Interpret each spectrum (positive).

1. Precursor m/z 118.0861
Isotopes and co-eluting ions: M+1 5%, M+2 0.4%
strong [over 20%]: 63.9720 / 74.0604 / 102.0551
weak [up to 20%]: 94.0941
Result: The ion is C5H12NO2+. Confidence 0.93. Eluted at 27.6 min. CE 35.
Peak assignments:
  74.0604 C3H8NO+ (loss of C2H4O)
  102.0551 C4H8NO2+ (loss of CH4)

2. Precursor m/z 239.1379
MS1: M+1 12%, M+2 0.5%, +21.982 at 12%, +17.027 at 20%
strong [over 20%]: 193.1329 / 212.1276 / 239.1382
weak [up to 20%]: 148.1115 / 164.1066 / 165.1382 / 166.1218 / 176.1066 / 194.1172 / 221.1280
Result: The ion is C12H19N2O3+. Class: Carboxylic acids and derivatives. Confidence 0.98. Eluted at 27.6 min. CE 35.
Peak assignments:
  148.1115 C10H14N+ (loss of C2H5NO3)
  164.1066 C10H14NO+ (loss of C2H5NO2)
  165.1382 C10H17N2+ (loss of C2H2O3)
  166.1218 C10H16NO+ (loss of C2H3NO2)
  176.1066 C11H14NO+ (loss of CH5NO2)
  193.1329 C11H17N2O+ (loss of CH2O2)
  194.1172 C11H16NO2+ (loss of CH3NO)
  212.1276 C11H18NO3+ (loss of HCN)
  221.1280 C12H17N2O2+ (loss of H2O)
  239.1382 precursor

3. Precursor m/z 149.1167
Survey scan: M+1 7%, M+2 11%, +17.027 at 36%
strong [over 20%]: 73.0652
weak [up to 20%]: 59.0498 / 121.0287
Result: C7H17O3+; most likely C7H16O3 as [M+H]+. No structure assigned. Class: Organooxygen compounds. Confidence 0.98. Eluted at 27.9 min. CE 35.
Peak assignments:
  59.0498 C3H7O+ (loss of C4H10O2)
  73.0652 C4H9O+ (loss of C3H8O2)
Possible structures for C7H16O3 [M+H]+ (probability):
  1-(1-methoxypropan-2-yloxy)propan-2-ol, COCC(C)OCC(C)O, p=0.21
  2-(2-methoxypropoxy)propan-1-ol, COC(C)COC(C)CO, p=0.03
  other, p=0.76

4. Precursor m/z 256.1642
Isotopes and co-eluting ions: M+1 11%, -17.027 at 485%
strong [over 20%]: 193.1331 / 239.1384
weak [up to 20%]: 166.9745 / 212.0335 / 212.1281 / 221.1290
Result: C12H22N3O3+; most likely C12H18N2O3 as [M+NH4]+. No structure assigned. Confidence 0.94. Eluted at 27.3 min. CE 35.
Peak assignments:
  193.1331 C11H17N2O+ (loss of CH5NO2)
  212.1281 C11H18NO3+ (loss of CH4N2)
  221.1290 C12H17N2O2+ (loss of H2O + NH3)
  239.1384 C12H19N2O3+ (loss of NH3)

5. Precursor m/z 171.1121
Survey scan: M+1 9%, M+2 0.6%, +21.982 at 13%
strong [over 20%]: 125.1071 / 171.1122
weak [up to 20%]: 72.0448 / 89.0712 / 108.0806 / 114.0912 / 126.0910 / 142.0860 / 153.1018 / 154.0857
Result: The ion is C8H15N2O2+. Confidence 0.99. Eluted at 27.6 min. CE 35.
Peak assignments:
  72.0448 C3H6NO+ (loss of C5H9NO)
  89.0712 C3H9N2O+ (loss of C5H6O)
  108.0806 C7H10N+ (loss of CH5NO2)
  114.0912 C6H12NO+ (loss of C2H3NO)
  125.1071 C7H13N2+ (loss of CH2O2)
  126.0910 C7H12NO+ (loss of CH3NO)
  142.0860 C7H12NO2+ (loss of CH3N)
  153.1018 C8H13N2O+ (loss of H2O)
  154.0857 C8H12NO2+ (loss of NH3)
  171.1122 precursor
Possible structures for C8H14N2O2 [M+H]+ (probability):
  1,5-diazecane-2,6-dione, O=C1CCCCNC(=O)CCN1, p=0.10
  other, p=0.90

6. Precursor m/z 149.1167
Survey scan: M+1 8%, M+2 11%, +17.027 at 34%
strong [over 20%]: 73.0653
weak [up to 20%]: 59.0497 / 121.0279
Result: C7H17O3+; most likely C7H16O3 as [M+H]+. No structure assigned. Class: Organooxygen compounds. Confidence 0.98. Eluted at 27.5 min. CE 35.
Peak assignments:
  59.0497 C3H7O+ (loss of C4H10O2)
  73.0653 C4H9O+ (loss of C3H8O2)
Possible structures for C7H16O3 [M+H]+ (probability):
  1-(1-methoxypropan-2-yloxy)propan-2-ol, COCC(C)OCC(C)O, p=0.21
  2-(2-methoxypropoxy)propan-1-ol, COC(C)COC(C)CO, p=0.03
  other, p=0.76

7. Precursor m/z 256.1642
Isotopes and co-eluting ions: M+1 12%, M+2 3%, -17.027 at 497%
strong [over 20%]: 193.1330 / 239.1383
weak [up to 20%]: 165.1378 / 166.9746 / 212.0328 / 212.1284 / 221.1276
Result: C12H22N3O3+; most likely C12H18N2O3 as [M+NH4]+. No structure assigned. Confidence 0.94. Eluted at 27.7 min. CE 35.
Peak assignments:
  165.1378 C10H17N2+ (loss of C2H5NO3)
  193.1330 C11H17N2O+ (loss of CH5NO2)
  212.1284 C11H18NO3+ (loss of CH4N2)
  221.1276 C12H17N2O2+ (loss of H2O + NH3)
  239.1383 C12H19N2O3+ (loss of NH3)

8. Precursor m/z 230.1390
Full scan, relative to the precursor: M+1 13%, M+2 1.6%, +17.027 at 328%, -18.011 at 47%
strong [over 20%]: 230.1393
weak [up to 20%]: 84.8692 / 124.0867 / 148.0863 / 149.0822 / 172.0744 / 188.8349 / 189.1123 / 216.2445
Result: The ion is C12H16N5+. Class: Diazines. Confidence 0.99. Eluted at 27.5 min. CE 35.
Peak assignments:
  124.0867 C6H10N3+
  148.0863 C8H10N3+ (loss of C4H6N2)
  149.0822 C7H9N4+ (loss of C5H7N)
  172.0744 C9H8N4+•
  189.1123 C10H13N4+ (loss of C2H3N)
  230.1393 precursor

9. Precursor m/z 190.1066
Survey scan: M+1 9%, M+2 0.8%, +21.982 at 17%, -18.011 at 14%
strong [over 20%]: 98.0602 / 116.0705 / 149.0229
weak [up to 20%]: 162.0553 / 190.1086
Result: The ion is C8H16NO4+. Class: Carboxylic acids and derivatives. Confidence 1.00. Eluted at 27.7 min. CE 35.
Peak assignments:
  98.0602 C5H8NO+ (loss of C3H8O3)
  116.0705 C5H10NO2+ (loss of C3H6O2)
  190.1086 precursor

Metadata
Source: Mus musculus
MS platform: Thermo Q Exactive Orbitrap
Time: embryonic day 15
Genotype: wild type dam
Treatment: 13C-glucose infusion of dam for 3 hours
Health: normal pregnancy (euglycemic)
Material: fetal brain
Sample: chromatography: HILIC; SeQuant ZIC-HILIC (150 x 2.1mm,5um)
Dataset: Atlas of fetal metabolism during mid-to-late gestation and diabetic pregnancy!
